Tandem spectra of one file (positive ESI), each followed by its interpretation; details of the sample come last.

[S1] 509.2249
m/z 70.0650 (83) <C4H8N+>
m/z 74.0600 (7) <C3H8NO+>
m/z 136.0757 (100) <C8H10NO+>
m/z 148.0605 (9) <C5H10NO4+>
m/z 153.1022 (6) <C8H13N2O+>
m/z 155.0812 (5) <C7H11N2O2+>
m/z 171.1129 (63) <C8H15N2O2+>
m/z 199.1076 (30) <C9H15N2O3+>
m/z 233.1286 (45) <C13H17N2O2+>
m/z 261.1234 (18) <C14H17N2O3+>
m/z 311.1240 (45) <C14H19N2O6+ (loss of C9H14N2O3)>
m/z 362.1704 (14) <C18H24N3O5+ (loss of C5H9NO4)>
m/z 408.1766 (18) <C19H26N3O7+ (loss of C4H7NO2)>
m/z 509.2240 (16) <C23H33N4O9+ precursor>
Result: Likely formula C23H32N4O9 ([M+H]+, ion C23H33N4O9+). Class: Polypeptides. Estimated probability 1.00. RT = 121 s.
Chance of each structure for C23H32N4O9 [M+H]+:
0.20 CC(O)C(N)C(=O)N1CCCC1C(=O)NC(Cc1ccc(O)cc1)C(=O)NC(CCC(=O)O)C(=O)O (in silico)
0.80 none of these

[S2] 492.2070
m/z 70.0648 (5) <C4H8N+>
m/z 136.0612 (20)
m/z 138.0524 (8) <C5H9NNaO2+>
m/z 222.0845 (5) <C8H13N3NaO3+>
m/z 234.0843 (21) <C9H13N3NaO3+>
m/z 235.1047 (19) <C10H16N2NaO3+>
m/z 252.0948 (65) <C9H15N3NaO4+>
m/z 262.0801 (7) <C10H13N3NaO4+>
m/z 280.0897 (55) <C10H15N3NaO5+>
m/z 298.1004 (24) <C10H17N3NaO6+ (loss of C10H14N2O2)>
m/z 377.1414 (6)
m/z 395.1531 (46) <C15H24N4NaO7+ (loss of C5H7NO)>
m/z 474.1949 (5) <C20H29N5NaO7+ (loss of H2O)>
m/z 492.2056 (100) <C20H31N5NaO8+ precursor>
Result: Likely formula C20H31N5O8 ([M+Na]+, ion C20H31N5NaO8+). Class: Polypeptides. Estimated probability 0.99. RT = 121 s.
Chance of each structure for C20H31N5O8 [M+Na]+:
0.16 CC(=O)NC(CO)C(=O)NC(CCC(N)=O)C(=O)N1CCCC1C(=O)N1CCCC1C(=O)O (in silico)
0.84 none of these

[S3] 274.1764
m/z 60.0558 (3)
m/z 70.0654 (20) <C4H8N+>
m/z 72.0810 (11) <C4H10N+>
m/z 84.0447 (3)
m/z 84.0812 (3)
m/z 86.0968 (100) <C5H12N+ (loss of C7H12N2O4)>
m/z 116.0713 (3)
m/z 120.0816 (4)
m/z 142.0986 (2)
m/z 157.1344 (30)
m/z 158.0935 (2)
m/z 170.9778 (2)
m/z 175.1200 (6)
m/z 203.1401 (3)
Result: Likely formula C12H23N3O4 ([M+H]+, ion C12H24N3O4+). Class: Polypeptides. Estimated probability 0.97. RT = 123 s.
Chance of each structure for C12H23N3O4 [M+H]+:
0.15 Ile-Ala-Ala, CCC(C)C(N)C(=O)NC(C)C(=O)NC(C)C(=O)O
0.11 Leu-Ala-Ala, CC(C)CC(N)C(=O)NC(C)C(=O)NC(C)C(=O)O
0.74 none of these

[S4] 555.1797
m/z 74.0234 (20) <C2H4NO2+>
m/z 75.0263 (18) <C3H7S+>
m/z 150.0583 (34) <C5H12NO2S+>
m/z 166.0534 (100) <C5H12NO3S+>
m/z 168.0659 (43) <C8H10NO3+>
m/z 213.0875 (18) <C9H13N2O4+>
m/z 216.0690 (24) <C9H14NO3S+>
m/z 232.0641 (27) <C9H14NO4S+>
m/z 279.1010 (21)
m/z 296.1258 (18)
m/z 342.1306 (26) <C15H24N3O2S2+>
m/z 406.1307 (27) <C12H28N3O8S2+ (loss of C8H7NO2)>
m/z 426.1362 (21) <C15H28N3O7S2+ (loss of C5H7NO3)>
m/z 555.1825 (17) <C20H35N4O10S2+ precursor>
Result: Likely formula C20H34N4O10S2 ([M+H]+, ion C20H35N4O10S2+). Class: Carboxylic acids and derivatives. Estimated probability 0.91. RT = 123 s

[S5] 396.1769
m/z 70.0649 (9) <C4H8N+>
m/z 74.0598 (15) <C3H8NO+>
m/z 84.0442 (10) <C4H6NO+>
m/z 84.0806 (11) <C5H10N+>
m/z 86.0962 (21) <C5H12N+>
m/z 102.0547 (15) <C4H8NO2+>
m/z 120.0654 (34) <C4H10NO3+>
m/z 120.0807 (100) <C8H10N+>
m/z 134.0963 (23) <C9H12N+>
m/z 136.0758 (11) <C8H10NO+>
m/z 231.0983 (18) <C9H15N2O5+ (loss of C9H11NO2)>
m/z 240.0871 (8) <C11H14NO5+ (loss of C7H12N2O2)>
m/z 249.1085 (23) <C9H17N2O6+ (loss of C9H9NO)>
m/z 264.0905 (27)
Result: Likely formula C18H25N3O7 ([M+H]+, ion C18H26N3O7+). Class: Carboxylic acids and derivatives. Estimated probability 0.98. RT = 124 s.
Chance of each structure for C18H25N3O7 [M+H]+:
0.12 CC(O)C(NC(=O)CCC(NC(=O)C(N)Cc1ccccc1)C(=O)O)C(=O)O (in silico)
0.03 Phe-Glu-Thr, CC(O)C(NC(=O)C(CCC(=O)O)NC(=O)C(N)Cc1ccccc1)C(=O)O
0.85 none of these

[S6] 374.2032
m/z 70.0653 (17) <C4H8N+>
m/z 83.0607 (28) <C4H7N2+>
m/z 84.0447 (100) <C4H6NO+>
m/z 86.0968 (66) <C5H12N+>
m/z 87.0556 (13) <C3H7N2O+>
m/z 132.1027 (23) <C6H14NO2+>
m/z 181.0620 (31)
m/z 197.1045 (18) <C10H15NO3+•>
m/z 198.0888 (16) <C10H14O4+•>
m/z 209.0574 (18)
m/z 225.1001 (22)
m/z 226.0842 (36)
m/z 243.1109 (16) <C12H13N5O+•>
m/z 294.1478 (25)
Result: Likely formula C15H27N5O6 ([M+H]+, ion C15H28N5O6+). Class: Polypeptides. Estimated probability 0.98. RT = 126 s

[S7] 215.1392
m/z 56.0494 (26)
m/z 58.0650 (12)
m/z 70.0650 (100) <C4H8N+ (loss of C6H11NO3)>
m/z 72.0806 (5) <C4H10N+ (loss of C6H9NO3)>
m/z 74.0600 (6) <C3H8NO+ (loss of C7H11NO2)>
m/z 84.0443 (14) <C4H6NO+ (loss of C6H13NO2)>
m/z 84.0806 (1) <C5H10N+ (loss of C5H9NO3)>
m/z 86.0963 (20) <C5H12N+ (loss of C5H7NO3)>
m/z 101.0710 (1)
m/z 113.1073 (1)
m/z 116.0708 (2) <C5H10NO2+ (loss of C5H9NO)>
m/z 132.1018 (2)
m/z 169.1340 (3) <C9H17N2O+ (loss of CH2O2)>
m/z 171.0924 (2)
Result: [M+H]+ of C10H18N2O3. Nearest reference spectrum H-Pro-Val-OH, CC(C)C(NC(=O)C1CCCN1)C(=O)O; the fit is partial, so an isomer is as likely. Compound class: Carboxylic acids and derivatives. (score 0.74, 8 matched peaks). RT = 126 s

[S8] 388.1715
m/z 70.0650 (82) <C4H8N+>
m/z 71.0682 (11)
m/z 74.0598 (12) <C3H8NO+>
m/z 84.0442 (49) <C4H6NO+>
m/z 84.0805 (8) <C5H10N+>
m/z 86.0962 (20) <C5H12N+>
m/z 101.0707 (13) <C4H9N2O+>
m/z 102.0549 (57) <C4H8NO2+>
m/z 116.0705 (100) <C5H10NO2+>
m/z 126.0548 (34) <C6H8NO2+>
m/z 129.1025 (7) <C6H13N2O+>
m/z 215.1403 (14)
m/z 216.1427 (20)
m/z 227.1033 (25) <C10H15N2O4+ (loss of C6H11NO4)>
Result: Likely formula C16H25N3O8 ([M+H]+, ion C16H26N3O8+). Estimated probability 0.98. RT = 126 s

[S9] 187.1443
m/z 55.0541 (7) <C4H7+ (loss of C5H12N2O2)>
m/z 55.9343 (5)
m/z 56.0493 (8) <C3H6N+ (loss of C6H13NO2)>
m/z 58.0650 (6) <C3H8N+ (loss of C6H11NO2)>
m/z 60.0442 (7) <C2H6NO+ (loss of C7H13NO)>
m/z 69.0696 (11) <C5H9+ (loss of C4H10N2O2)>
m/z 70.0649 (18) <C4H8N+ (loss of C5H11NO2)>
m/z 72.0806 (4) <C4H10N+ (loss of C5H9NO2)>
m/z 86.0962 (100) <C5H12N+ (loss of C4H7NO2)>
m/z 88.0213 (5)
m/z 101.0708 (8) <C4H9N2O+ (loss of C5H10O)>
m/z 113.9637 (4)
m/z 128.1069 (34) <C7H14NO+ (loss of C2H5NO)>
m/z 145.1336 (26) <C7H17N2O+ (loss of C2H2O)>
Result: The ion is C9H19N2O2+. Class: Carboxylic acids and derivatives. May be an in-source fragment. Estimated probability 1.00. RT = 127 s

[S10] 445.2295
m/z 70.0650 (49) <C4H8N+>
m/z 72.0806 (1)
m/z 74.0599 (3)
m/z 84.0443 (2)
m/z 86.0962 (1)
m/z 101.0708 (2)
m/z 118.0863 (1)
m/z 140.0706 (5) <C7H10NO2+>
m/z 168.0652 (2)
m/z 169.1337 (3)
m/z 185.0923 (3)
m/z 203.1026 (11) <C8H15N2O4+>
m/z 215.1391 (100) <C10H19N2O3+>
m/z 231.0977 (4) <C9H15N2O5+>
Result: Likely formula C19H32N4O8 ([M+H]+, ion C19H33N4O8+). Class: Polypeptides. Estimated probability 1.00. RT = 129 s.
Chance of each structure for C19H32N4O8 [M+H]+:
0.16 CC(C)C(NC(=O)C1CCCN1C(=O)C(CCC(=O)O)NC(=O)C(N)C(C)O)C(=O)O (in silico)
0.84 none of these

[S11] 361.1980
m/z 70.0648 (100) <C4H8N+>
m/z 72.0804 (21) <C4H10N+>
m/z 86.0961 (63) <C5H12N+>
m/z 87.0995 (9)
m/z 112.0867 (20) <C5H10N3+>
m/z 115.0864 (9) <C5H11N2O+>
m/z 140.0818 (11) <C6H10N3O+>
m/z 157.1082 (14) <C6H13N4O+>
m/z 158.0921 (14) <C6H12N3O2+>
m/z 159.0914 (9) <C10H11N2+>
m/z 175.1189 (70) <C6H15N4O2+ (loss of C11H10N2O)>
m/z 186.1683 (10)
m/z 188.0704 (11) <C11H10NO2+ (loss of C6H15N5O)>
m/z 361.1993 (21) <C17H25N6O3+ precursor>
Result: Likely formula C17H24N6O3 ([M+H]+, ion C17H25N6O3+). Class: Carboxylic acids and derivatives. Estimated probability 0.94. RT = 129 s.
Chance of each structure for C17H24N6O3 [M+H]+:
0.19 N=C(N)NCCCC(N)C(=O)NC(Cc1c[nH]c2ccccc12)C(=O)O
0.81 none of these

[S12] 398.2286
m/z 70.0650 (16) <C4H8N+>
m/z 84.0807 (8) <C5H10N+>
m/z 95.0852 (20) <C7H11+>
m/z 107.0602 (14) <C6H7N2+>
m/z 110.0715 (12) <C5H8N3+>
m/z 124.0870 (9) <C6H10N3+>
m/z 125.0707 (15) <C6H9N2O+>
m/z 134.0963 (9) <C9H12N+>
m/z 155.1180 (8) <C8H15N2O+>
m/z 166.0975 (100) <C8H12N3O+>
m/z 184.1081 (22) <C8H14N3O2+>
m/z 266.0890 (12) <C12H14N2O5+•>
m/z 380.2189 (8) <C19H30N3O5+ (loss of H2O)>
m/z 398.2283 (28) <C19H32N3O6+ precursor>
Result: Likely formula C19H31N3O6 ([M+H]+, ion C19H32N3O6+). Estimated probability 0.96. RT = 129 s

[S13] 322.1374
m/z 70.0649 (11) <C4H8N+>
m/z 84.0804 (6) <C5H10N+>
m/z 110.0714 (4) <C5H8N3+>
m/z 112.0755 (14) <C6H10NO+>
m/z 120.0807 (20) <C8H10N+>
m/z 134.0963 (9) <C9H12N+ (loss of C4H9N2NaO5)>
m/z 151.0842 (100) <C6H12N2NaO+ (loss of C7H9NO4)>
m/z 175.1078 (9) <C7H15N2O3+ (loss of C6H6NNaO2)>
m/z 194.0424 (12) <C7H9NNaO4+ (loss of C6H12N2O)>
m/z 234.1213 (24) <C10H17N3NaO2+ (loss of C3H4O3)>
m/z 235.1044 (7) <C10H16N2NaO3+ (loss of C3H5NO2)>
m/z 262.1158 (5) <C11H17N3NaO3+ (loss of C2H4O2)>
m/z 280.1270 (5) <C11H19N3NaO4+ (loss of C2H2O)>
m/z 322.1375 (36) <C13H21N3NaO5+ precursor>
Result: Likely formula C13H21N3O5 ([M+Na]+, ion C13H21N3NaO5+). Class: Carboxylic acids and derivatives. Estimated probability 0.95. RT = 130 s

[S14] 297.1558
m/z 70.0649 (50) <C4H8N+>
m/z 84.0442 (7) <C4H6NO+>
m/z 84.0806 (17) <C5H10N+>
m/z 110.0707 (5) <C5H8N3+ (loss of C8H13NO4)>
m/z 116.0707 (14) <C5H10NO2+ (loss of C8H11N3O2)>
m/z 120.0804 (8) <C8H10N+ (loss of C5H11N3O4)>
m/z 122.0712 (7) <C6H8N3+ (loss of C7H13NO4)>
m/z 136.0755 (10) <C8H10NO+ (loss of C5H11N3O3)>
m/z 140.0819 (28) <C6H10N3O+ (loss of C7H11NO3)>
m/z 158.0807 (7) <C7H12NO3+ (loss of C6H9N3O)>
m/z 192.1132 (100) <C10H14N3O+ (loss of C3H7NO3)>
m/z 194.1291 (5) <C10H16N3O+ (loss of C3H5NO3)>
m/z 237.1354 (6)
m/z 297.1553 (15) <C13H21N4O4+ precursor>
Result: Likely formula C13H20N4O4 ([M+H]+, ion C13H21N4O4+). Class: Carboxylic acids and derivatives. Estimated probability 0.94. RT = 130 s.
Chance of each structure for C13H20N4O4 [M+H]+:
0.12 CC(=O)NC(CCCNc1nc(C)c(O)c(C)n1)C(=O)O (in silico)
0.08 CC(=O)NC(CCCNc1nc(C)cc(CO)n1)C(=O)O (in silico)
0.80 none of these

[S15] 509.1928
m/z 70.0649 (41) <C4H8N+>
m/z 74.0598 (32) <C3H8NO+>
m/z 84.0443 (53) <C4H6NO+>
m/z 102.0548 (36) <C4H8NO2+>
m/z 120.0654 (63) <C4H10NO3+>
m/z 130.0499 (30) <C5H8NO3+>
m/z 133.0317 (31) <C5H9O2S+>
m/z 150.0583 (100) <C5H12NO2S+>
m/z 186.0762 (50) <C8H12NO4+>
m/z 216.0693 (37) <C9H14NO3S+>
m/z 241.0825 (42) <C10H13N2O5+>
m/z 296.1251 (83) <C15H20O6+•>
m/z 390.1337 (43)
m/z 491.1816 (30) <C19H31N4O9S+ (loss of H2O)>
Result: Likely formula C19H32N4O10S ([M+H]+, ion C19H33N4O10S+). Class: Carboxylic acids and derivatives. Estimated probability 0.93. RT = 131 s

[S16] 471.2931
m/z 70.0648 (49) <C4H8N+>
m/z 84.0804 (42) <C5H10N+>
m/z 129.1019 (100) <C6H13N2O+>
m/z 166.0974 (8) <C8H12N3O+>
m/z 184.1078 (8) <C8H14N3O2+>
m/z 198.1235 (7) <C9H16N3O2+>
m/z 208.1084 (11) <C10H14N3O2+>
m/z 209.0920 (22) <C10H13N2O3+>
m/z 225.1353 (7)
m/z 226.1189 (27) <C10H16N3O3+>
m/z 229.1549 (85) <C11H21N2O3+>
m/z 243.1449 (25) <C10H19N4O3+>
m/z 343.1977 (9) <C15H27N4O5+ (loss of C6H12N2O)>
m/z 471.2915 (11) <C21H39N6O6+ precursor>
Result: Likely formula C21H38N6O6 ([M+H]+, ion C21H39N6O6+). Estimated probability 1.00. RT = 133 s

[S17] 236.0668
m/z 66.0336 (13) <C4H4N+ (loss of C6H6N2O4)>
m/z 95.0602 (17) <C5H7N2+ (loss of C5H3NO4)>
m/z 107.0602 (11) <C6H7N2+ (loss of C4H3NO4)>
m/z 122.0712 (12) <C6H8N3+ (loss of C4H2O4)>
m/z 123.0551 (6) <C6H7N2O+ (loss of C4H3NO3)>
m/z 125.0707 (10)
m/z 137.0711 (8) <C7H9N2O+ (loss of C3HNO3)>
m/z 144.0556 (8) <C8H6N3+ (loss of C2H4O4)>
m/z 146.0713 (58) <C8H8N3+ (loss of C2H2O4)>
m/z 162.0663 (100) <C8H8N3O+ (loss of C2H2O3)>
m/z 164.0818 (25) <C8H10N3O+ (loss of C2O3)>
m/z 174.0665 (6) <C9H8N3O+ (loss of CH2O3)>
m/z 190.0613 (17) <C9H8N3O2+ (loss of CH2O2)>
m/z 236.0672 (12) <C10H10N3O4+ precursor>
Result: Likely formula C10H9N3O4 ([M+H]+, ion C10H10N3O4+). Estimated probability 0.98. RT = 133 s

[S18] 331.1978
m/z 70.0649 (10) <C4H8N+>
m/z 83.0602 (7) <C4H7N2+>
m/z 84.0441 (10) <C4H6NO+>
m/z 84.0806 (6) <C5H10N+>
m/z 86.0962 (100) <C5H12N+>
m/z 89.0709 (5) <C3H9N2O+>
m/z 101.0708 (9) <C4H9N2O+>
m/z 129.1025 (4) <C6H13N2O+>
m/z 132.1018 (9) <C6H14NO2+ (loss of C8H13N3O3)>
m/z 154.0974 (12) <C7H12N3O+ (loss of C7H15NO4)>
m/z 155.0812 (8) <C7H11N2O2+ (loss of C7H16N2O3)>
m/z 157.1331 (6) <C8H17N2O+ (loss of C6H10N2O4)>
m/z 182.0929 (4) <C8H12N3O2+ (loss of C6H15NO3)>
m/z 203.1389 (7) <C9H19N2O3+ (loss of C5H8N2O2)>
Result: Likely formula C14H26N4O5 ([M+H]+, ion C14H27N4O5+). Estimated probability 1.00. RT = 134 s.
Chance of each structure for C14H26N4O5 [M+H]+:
0.08 Gln-Ala-Leu, CC(C)CC(NC(=O)C(C)NC(=O)C(N)CCC(N)=O)C(=O)O
0.07 Gln-Ala-Ile, CCC(C)C(NC(=O)C(C)NC(=O)C(N)CCC(N)=O)C(=O)O
0.85 none of these

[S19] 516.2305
m/z 70.0649 (60) <C4H8N+>
m/z 72.0804 (5) <C4H10N+>
m/z 84.0440 (5) <C4H6NO+>
m/z 86.0963 (4)
m/z 102.0548 (6) <C4H8NO2+>
m/z 118.0860 (5) <C5H12NO2+>
m/z 143.1179 (24) <C7H15N2O+>
m/z 155.0811 (8) <C7H11N2O2+>
m/z 171.1130 (3)
m/z 185.0921 (13) <C8H13N2O3+>
m/z 213.0868 (6) <C9H13N2O4+>
m/z 215.1393 (73) <C10H19N2O3+>
m/z 231.0979 (100) <C9H15N2O5+>
m/z 346.1249 (17) <C13H20N3O8+ (loss of C8H14N2O2)>
Result: Likely formula C21H33N5O10 ([M+H]+, ion C21H34N5O10+). Estimated probability 1.00. RT = 135 s

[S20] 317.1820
m/z 69.0696 (8) <C5H9+>
m/z 70.0648 (12) <C4H8N+>
m/z 83.0601 (30) <C4H7N2+>
m/z 84.0442 (40) <C4H6NO+>
m/z 84.0805 (13) <C5H10N+>
m/z 86.0962 (100) <C5H12N+>
m/z 129.1021 (9) <C6H13N2O+ (loss of C7H12N2O4)>
m/z 132.1019 (22) <C6H14NO2+ (loss of C7H11N3O3)>
m/z 140.0819 (21) <C6H10N3O+ (loss of C7H15NO4)>
m/z 141.0656 (23) <C6H9N2O2+ (loss of C7H16N2O3)>
m/z 143.1179 (16) <C7H15N2O+ (loss of C6H10N2O4)>
m/z 168.0767 (20) <C7H10N3O2+ (loss of C6H15NO3)>
m/z 169.0608 (16) <C7H9N2O3+ (loss of C6H16N2O2)>
m/z 186.0874 (15) <C7H12N3O3+ (loss of C6H13NO2)>
Result: Likely formula C13H24N4O5 ([M+H]+, ion C13H25N4O5+). Estimated probability 0.96. RT = 135 s

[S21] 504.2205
m/z 75.0550 (18) <C2H7N2O+>
m/z 84.0440 (5) <C4H6NO+>
m/z 129.0658 (10) <C5H9N2O2+>
m/z 130.0654 (6) <C9H8N+>
m/z 152.0340 (11) <C7H6NO3+>
m/z 159.0916 (100) <C10H11N2+>
m/z 169.0609 (27) <C7H9N2O3+>
m/z 170.0602 (19) <C11H8NO+>
m/z 186.0875 (25) <C7H12N3O3+>
m/z 187.0869 (8) <C11H11N2O+>
m/z 285.0875 (14) <C15H13N2O4+>
m/z 302.1145 (55) <C17H18O5+•>
m/z 319.1409 (39)
m/z 372.1674 (8)
Result: Likely formula C22H29N7O7 ([M+H]+, ion C22H30N7O7+). Class: Polypeptides. Estimated probability 1.00. RT = 137 s.
Chance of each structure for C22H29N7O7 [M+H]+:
0.20 NCC(=O)NC(CCC(N)=O)C(=O)NC(Cc1c[nH]c2ccccc12)C(=O)NC(CC(N)=O)C(=O)O (in silico)
0.80 none of these

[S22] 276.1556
m/z 60.0443 (77) <C2H6NO+>
m/z 70.0286 (3)
m/z 70.0648 (5) <C4H8N+>
m/z 84.0441 (4)
m/z 84.0807 (6) <C5H10N+ (loss of C6H12N2O5)>
m/z 86.0963 (100) <C5H12N+ (loss of C6H10N2O5)>
m/z 89.0708 (5) <C3H9N2O+ (loss of C8H13NO4)>
m/z 117.0659 (27) <C4H9N2O2+ (loss of C7H13NO3)>
m/z 120.0808 (14) <C8H10N+ (loss of C3H12N2O5)>
m/z 132.1019 (41) <C6H14NO2+ (loss of C5H8N2O3)>
m/z 143.1181 (22) <C7H15N2O+ (loss of C4H7NO4)>
m/z 145.0608 (9) <C5H9N2O3+ (loss of C6H13NO2)>
m/z 189.1236 (13) <C8H17N2O3+ (loss of C3H5NO2)>
m/z 205.0488 (4)
Result: Likely formula C11H21N3O5 ([M+H]+, ion C11H22N3O5+). Class: Carboxylic acids and derivatives. Estimated probability 0.99. RT = 138 s.
Chance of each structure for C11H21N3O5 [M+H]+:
0.45 Ser-Gly-Leu, CC(C)CC(NC(=O)CNC(=O)C(N)CO)C(=O)O
0.05 Ser-Gly-Ile, CCC(C)C(NC(=O)CNC(=O)C(N)CO)C(=O)O
0.50 none of these

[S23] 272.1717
m/z 60.0556 (14)
m/z 70.0650 (100) <C4H8N+>
m/z 72.0806 (10) <C4H10N+>
m/z 84.0806 (9) <C5H10N+ (loss of C6H12N4O3)>
m/z 86.0964 (12) <C5H12N+ (loss of C6H10N4O3)>
m/z 115.0863 (10) <C5H11N2O+ (loss of C6H11N3O2)>
m/z 116.0706 (14) <C5H10NO2+ (loss of C6H12N4O)>
m/z 126.0913 (8) <C7H12NO+ (loss of C4H10N4O2)>
m/z 130.0976 (7) <C5H12N3O+ (loss of C6H10N2O2)>
m/z 140.0822 (8) <C6H10N3O+ (loss of C5H12N2O2)>
m/z 158.0930 (9) <C6H12N3O2+ (loss of C5H10N2O)>
m/z 170.0815 (49) <C8H12NO3+ (loss of C3H10N4)>
m/z 175.1192 (47) <C6H15N4O2+ (loss of C5H7NO)>
m/z 272.1718 (7) <C11H22N5O3+ precursor>
Result: Likely formula C11H21N5O3 ([M+H]+, ion C11H22N5O3+). Class: Carboxylic acids and derivatives. Estimated probability 0.95. RT = 139 s.
Chance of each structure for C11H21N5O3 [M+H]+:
0.17 NC(N)=NCCCC(N)C(=O)OC(=O)C1CCCN1
0.08 NC(N)=NCCCC(N)C(=O)N1CCCC1C(=O)O
0.03 Prolylarginine, N=C(N)NCCCC(NC(=O)C1CCCN1)C(=O)O
0.72 none of these

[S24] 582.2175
m/z 167.0813 (100) <C8H11N2O2+>
m/z 195.0761 (48) <C9H11N2O3+>
m/z 199.1070 (10) <C9H15N2O3+>
m/z 210.1235 (14) <C10H16N3O2+>
m/z 227.1026 (16) <C10H15N2O4+>
m/z 229.1180 (6) <C10H17N2O4+>
m/z 238.1186 (7) <C11H16N3O3+>
m/z 296.1251 (5) <C11H23NO6P+>
m/z 324.1188 (20) <C14H18N3O6+>
m/z 344.1808 (28) <C15H26N3O6+>
m/z 367.1601 (14)
m/z 441.1970 (11) <C19H29N4O8+ (loss of C2H8NO4P)>
m/z 466.2292 (5)
m/z 484.2389 (62) <C21H34N5O8+ (loss of H3PO4)>
Result: Likely formula C21H36N5O12P ([M+H]+, ion C21H37N5O12P+). Estimated probability 0.93. RT = 140 s

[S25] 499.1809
m/z 70.0650 (11) <C4H8N+>
m/z 86.0963 (23) <C5H12N+>
m/z 173.0923 (30) <C7H13N2O3+>
m/z 173.1285 (21) <C8H17N2O2+>
m/z 185.1649 (12) <C10H21N2O+>
m/z 201.0871 (11) <C8H13N2O4+>
m/z 201.1234 (100) <C9H17N2O3+>
m/z 266.1499 (12) <C13H20N3O3+>
m/z 268.1661 (12)
m/z 269.1688 (19)
m/z 270.1090 (21)
m/z 299.0999 (11) <C9H20N2O7P+>
m/z 312.1561 (18)
m/z 401.2034 (13) <C17H29N4O7+ (loss of H3PO4)>
Result: Likely formula C17H31N4O11P ([M+H]+, ion C17H32N4O11P+). Estimated probability 0.99. RT = 142 s

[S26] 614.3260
m/z 182.1286 (20) <C9H16N3O+>
m/z 183.1127 (27) <C9H15N2O2+>
m/z 200.1389 (38) <C9H18N3O2+>
m/z 212.1394 (13) <C10H18N3O2+>
m/z 237.1346 (23) <C11H17N4O2+>
m/z 254.1610 (31) <C11H20N5O2+>
m/z 255.1448 (12) <C11H19N4O3+>
m/z 273.1194 (32) <C10H17N4O5+>
m/z 370.1720 (84) <C15H24N5O6+>
m/z 387.1991 (24) <C15H27N6O6+>
m/z 481.2879 (21)
m/z 499.2987 (18) <C21H39N8O6+ (loss of C4H5NO3)>
m/z 596.3143 (14) <C25H42N9O8+ (loss of H2O)>
m/z 614.3265 (100) <C25H44N9O9+ precursor>
Result: Likely formula C25H43N9O9 ([M+H]+, ion C25H44N9O9+). Estimated probability 1.00. RT = 143 s

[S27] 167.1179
m/z 67.0540 (12) <C5H7+ (loss of C4H8N2O)>
m/z 79.0539 (8) <C6H7+ (loss of C3H8N2O)>
m/z 80.0492 (23) <C5H6N+ (loss of C4H9NO)>
m/z 81.0445 (5) <C4H5N2+ (loss of C5H10O)>
m/z 81.0696 (17) <C6H9+ (loss of C3H6N2O)>
m/z 84.0806 (4)
m/z 84.9594 (4)
m/z 91.0540 (14) <C7H7+ (loss of C2H8N2O)>
m/z 93.0571 (15) <C6H7N+•>
m/z 95.0853 (12) <C7H11+ (loss of C2H4N2O)>
m/z 108.0805 (27) <C7H10N+ (loss of C2H5NO)>
m/z 109.0884 (8)
m/z 125.1072 (100) <C7H13N2+ (loss of C2H2O)>
m/z 167.1180 (36) <C9H15N2O+ precursor>
Result: The ion is C9H15N2O+. Estimated probability 1.00. RT = 143 s

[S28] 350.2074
m/z 70.0649 (25) <C4H8N+>
m/z 72.0805 (14) <C4H10N+>
m/z 74.0598 (8) <C3H8NO+>
m/z 84.0441 (8) <C4H6NO+>
m/z 84.0807 (15) <C5H10N+>
m/z 86.0963 (7) <C5H12N+>
m/z 101.0705 (6) <C4H9N2O+>
m/z 126.0912 (7) <C7H12NO+>
m/z 128.1068 (6) <C7H14NO+>
m/z 134.0964 (100) <C9H12N+>
m/z 136.0616 (7)
m/z 136.0755 (5) <C8H10NO+>
m/z 173.1286 (25) <C8H17N2O2+ (loss of C10H11NO2)>
m/z 189.1237 (8) <C8H17N2O3+ (loss of C10H11NO)>
Result: Tentative composition C18H28N3O4+. Estimated probability 0.69. RT = 145 s

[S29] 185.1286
m/z 56.0493 (7) <C3H6N+ (loss of C6H11NO2)>
m/z 59.0602 (42) <C2H7N2+ (loss of C7H10O2)>
m/z 71.0489 (6) <C4H7O+ (loss of C5H10N2O)>
m/z 80.0492 (6) <C5H6N+ (loss of C4H11NO2)>
m/z 84.0806 (28) <C5H10N+ (loss of C4H7NO2)>
m/z 96.0806 (6) <C6H10N+ (loss of C3H7NO2)>
m/z 99.0803 (8) <C6H11O+ (loss of C3H6N2O)>
m/z 101.0708 (23) <C4H9N2O+ (loss of C5H8O)>
m/z 108.0806 (13) <C7H10N+ (loss of C2H7NO2)>
m/z 111.0803 (25) <C7H11O+ (loss of C2H6N2O)>
m/z 125.1073 (70) <C7H13N2+ (loss of C2H4O2)>
m/z 126.0913 (10) <C7H12NO+ (loss of C2H5NO)>
m/z 143.1180 (35) <C7H15N2O+ (loss of C2H2O)>
m/z 167.1181 (100) <C9H15N2O+ (loss of H2O)>
Result: The ion is C9H17N2O2+. Estimated probability 1.00. RT = 146 s

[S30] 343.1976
m/z 70.0649 (100) <C4H8N+>
m/z 72.0806 (3)
m/z 81.0334 (4)
m/z 84.0806 (5) <C5H10N+>
m/z 86.0962 (19) <C5H12N+>
m/z 87.0550 (6) <C3H7N2O+>
m/z 125.0709 (8) <C6H9N2O+>
m/z 132.1021 (3)
m/z 184.1084 (8) <C8H14N3O2+ (loss of C7H13NO3)>
m/z 195.0763 (4) <C9H11N2O3+ (loss of C6H16N2O2)>
m/z 229.1551 (25) <C11H21N2O3+ (loss of C4H6N2O2)>
m/z 239.1395 (26) <C12H19N2O3+ (loss of C3H8N2O2)>
m/z 267.1342 (9) <C13H19N2O4+ (loss of C2H8N2O)>
m/z 309.1450 (14)
Result: The ion is C15H27N4O5+. Estimated probability 1.00. RT = 146 s

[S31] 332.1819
m/z 72.0805 (100) <C4H10N+>
m/z 84.0442 (34) <C4H6NO+>
m/z 86.0962 (34) <C5H12N+>
m/z 102.0548 (47) <C4H8NO2+>
m/z 118.0861 (8) <C5H12NO2+>
m/z 127.0865 (10) <C6H11N2O+>
m/z 132.1019 (15) <C6H14NO2+>
m/z 134.0965 (14) <C9H12N+ (loss of C5H14N2O6)>
m/z 155.0815 (31) <C7H11N2O2+ (loss of C7H15NO4)>
m/z 169.0974 (12) <C8H13N2O2+ (loss of C6H13NO4)>
m/z 173.0923 (49) <C7H13N2O3+ (loss of C7H13NO3)>
m/z 187.1080 (37) <C8H15N2O3+ (loss of C6H11NO3)>
m/z 197.1286 (10) <C10H17N2O2+ (loss of C4H9NO4)>
m/z 201.0872 (13) <C8H13N2O4+ (loss of C6H13NO2)>
Result: Likely formula C14H25N3O6 ([M+H]+, ion C14H26N3O6+). Estimated probability 0.98. RT = 148 s

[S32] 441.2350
m/z 70.0648 (100) <C4H8N+>
m/z 84.0443 (4) <C4H6NO+>
m/z 84.0805 (5) <C5H10N+>
m/z 102.0910 (12) <C5H12NO+>
m/z 116.0700 (5) <C5H10NO2+>
m/z 169.1336 (4) <C9H17N2O+>
m/z 181.0973 (21) <C9H13N2O2+>
m/z 199.1077 (15) <C9H15N2O3+>
m/z 209.0923 (11) <C10H13N2O3+>
m/z 213.1236 (30) <C10H17N2O3+>
m/z 215.1155 (4)
m/z 215.1392 (88) <C10H19N2O3+>
m/z 227.1030 (4)
m/z 312.1906 (4)
Result: Likely formula C20H32N4O7 ([M+H]+, ion C20H33N4O7+). Class: Polypeptides. Estimated probability 0.96. RT = 149 s.
Chance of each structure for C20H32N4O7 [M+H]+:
0.17 CC(C)C(NC(=O)C1CCCN1C(=O)C(CCC(=O)O)NC(=O)C1CCCN1)C(=O)O (in silico)
0.05 CC(C)C(NC(=O)C1CCCN1C(=O)C1CCCN1C(=O)C(N)CCC(=O)O)C(=O)O (in silico)
0.78 none of these

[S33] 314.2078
m/z 70.0648 (100) <C4H8N+>
m/z 72.0804 (18) <C4H10N+>
m/z 84.0441 (4) <C4H6NO+>
m/z 84.0803 (4)
m/z 86.0960 (24) <C5H12N+>
m/z 98.0599 (2)
m/z 110.0710 (3)
m/z 132.1017 (9) <C6H14NO2+ (loss of C9H14N2O2)>
m/z 155.0812 (5) <C7H11N2O2+ (loss of C8H17NO2)>
m/z 169.1332 (6) <C9H17N2O+ (loss of C6H11NO3)>
m/z 197.1286 (3)
m/z 215.1392 (48) <C10H19N2O3+ (loss of C5H9NO)>
Result: Likely formula C15H27N3O4 ([M+H]+, ion C15H28N3O4+). Estimated probability 0.98. RT = 151 s.
Chance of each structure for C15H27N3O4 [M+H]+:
0.22 Val-Pro-Val, CC(C)C(N)C(=O)N1CCCC1C(=O)NC(C(=O)O)C(C)C
0.08 Pro-Val-Val, CC(C)C(NC(=O)C(NC(=O)C1CCCN1)C(C)C)C(=O)O
0.06 Val-Val-Pro, CC(C)C(N)C(=O)NC(C(=O)N1CCCC1C(=O)O)C(C)C
0.64 none of these

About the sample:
Organism: Amycolatopsis japonicum
Mass spectrometer: Orbitrap ID-X
Preparation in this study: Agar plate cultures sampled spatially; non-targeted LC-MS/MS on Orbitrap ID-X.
Sample: setting: agar plate
Title: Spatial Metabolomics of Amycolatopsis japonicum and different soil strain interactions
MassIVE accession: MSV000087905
